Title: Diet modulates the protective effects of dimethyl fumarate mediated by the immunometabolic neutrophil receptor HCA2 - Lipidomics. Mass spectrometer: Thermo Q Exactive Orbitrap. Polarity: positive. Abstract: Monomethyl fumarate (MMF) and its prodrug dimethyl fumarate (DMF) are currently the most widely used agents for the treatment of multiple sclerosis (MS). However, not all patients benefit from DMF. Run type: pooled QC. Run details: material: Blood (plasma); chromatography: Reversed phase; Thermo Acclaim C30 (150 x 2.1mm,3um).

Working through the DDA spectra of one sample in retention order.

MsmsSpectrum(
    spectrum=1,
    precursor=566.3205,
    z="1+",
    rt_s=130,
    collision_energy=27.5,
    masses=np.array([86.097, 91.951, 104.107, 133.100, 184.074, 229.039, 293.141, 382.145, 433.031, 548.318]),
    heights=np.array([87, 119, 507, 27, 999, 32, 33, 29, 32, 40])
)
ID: Composition C28H50NNaO7P+; not identified further. Likely class: Glycerophospholipids. Confidence 0.98.
Peaks:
104.107: C5H14NO+
86.097: C5H12N+

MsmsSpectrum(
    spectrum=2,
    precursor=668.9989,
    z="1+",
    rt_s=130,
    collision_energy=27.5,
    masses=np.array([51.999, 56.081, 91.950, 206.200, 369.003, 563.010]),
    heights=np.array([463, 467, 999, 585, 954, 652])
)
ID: Not annotated.

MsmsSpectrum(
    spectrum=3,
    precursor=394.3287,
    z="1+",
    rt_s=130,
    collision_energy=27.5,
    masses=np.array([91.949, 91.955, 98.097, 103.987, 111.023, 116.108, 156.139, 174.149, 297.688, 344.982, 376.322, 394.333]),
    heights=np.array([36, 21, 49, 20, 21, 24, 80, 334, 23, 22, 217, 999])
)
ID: Composition C24H44NO3+; not identified further. Confidence 0.97.
Peaks:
394.333: C24H44NO3+ precursor
376.322: C24H42NO2+ (loss of H2O)
174.149: C9H20NO2+
156.139: C9H18NO+
116.108: C6H14NO+
98.097: C6H12N+

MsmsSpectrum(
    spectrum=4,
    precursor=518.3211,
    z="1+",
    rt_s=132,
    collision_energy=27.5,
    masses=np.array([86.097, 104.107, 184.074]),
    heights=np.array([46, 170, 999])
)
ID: Lipid: LPC 18:3 (C26H48NO7P, [M+H]+). Double-bond position and branching are not determined.
Peaks:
184.074: C5H15NO4P+
104.107: C5H14NO+
86.097: C5H12N+

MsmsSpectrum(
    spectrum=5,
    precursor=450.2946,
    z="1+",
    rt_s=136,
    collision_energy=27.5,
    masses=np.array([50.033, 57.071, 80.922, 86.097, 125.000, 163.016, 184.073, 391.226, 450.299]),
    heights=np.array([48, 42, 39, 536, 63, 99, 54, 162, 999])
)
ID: Composition C22H45NO6P+; not identified further. Likely class: Glycerophospholipids. Confidence 0.98.
Peaks:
450.299: C22H45NO6P+ precursor
391.226: C19H36O6P+ (loss of C3H9N)
184.073: C5H15NO4P+
163.016: C5H8O4P+
125.000: C2H6O4P+
86.097: C5H12N+
57.071: C4H9+

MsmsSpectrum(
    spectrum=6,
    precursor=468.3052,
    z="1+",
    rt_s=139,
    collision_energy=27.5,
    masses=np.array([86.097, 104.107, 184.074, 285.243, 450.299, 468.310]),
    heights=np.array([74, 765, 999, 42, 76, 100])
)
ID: Fragments are those of a lysophosphatidylcholine. Mass fits LPC 14:0, C22H46NO7P, as [M+H]+.
Peaks:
468.310: C22H47NO7P+ precursor
450.299: C22H45NO6P+ (loss of H2O)
285.243: C17H33O3+
184.074: C5H15NO4P+
104.107: C5H14NO+
86.097: C5H12N+

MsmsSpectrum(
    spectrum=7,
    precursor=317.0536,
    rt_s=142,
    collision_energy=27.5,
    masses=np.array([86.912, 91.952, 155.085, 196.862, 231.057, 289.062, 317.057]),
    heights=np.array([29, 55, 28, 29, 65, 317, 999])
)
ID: Unassigned.

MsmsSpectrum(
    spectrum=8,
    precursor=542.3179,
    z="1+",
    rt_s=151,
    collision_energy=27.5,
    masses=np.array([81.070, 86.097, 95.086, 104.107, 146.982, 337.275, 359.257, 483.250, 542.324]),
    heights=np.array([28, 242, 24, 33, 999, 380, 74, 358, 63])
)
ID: C26H50NNaO7P+; most likely C26H50NO7P as [M+Na]+. No structure assigned. Likely class: Glycerophospholipids. Confidence 0.97.
Peaks:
542.324: C26H50NNaO7P+ precursor
483.250: C23H41NaO7P+ (loss of C3H9N)
146.982: C2H5NaO4P+
86.097: C5H12N+
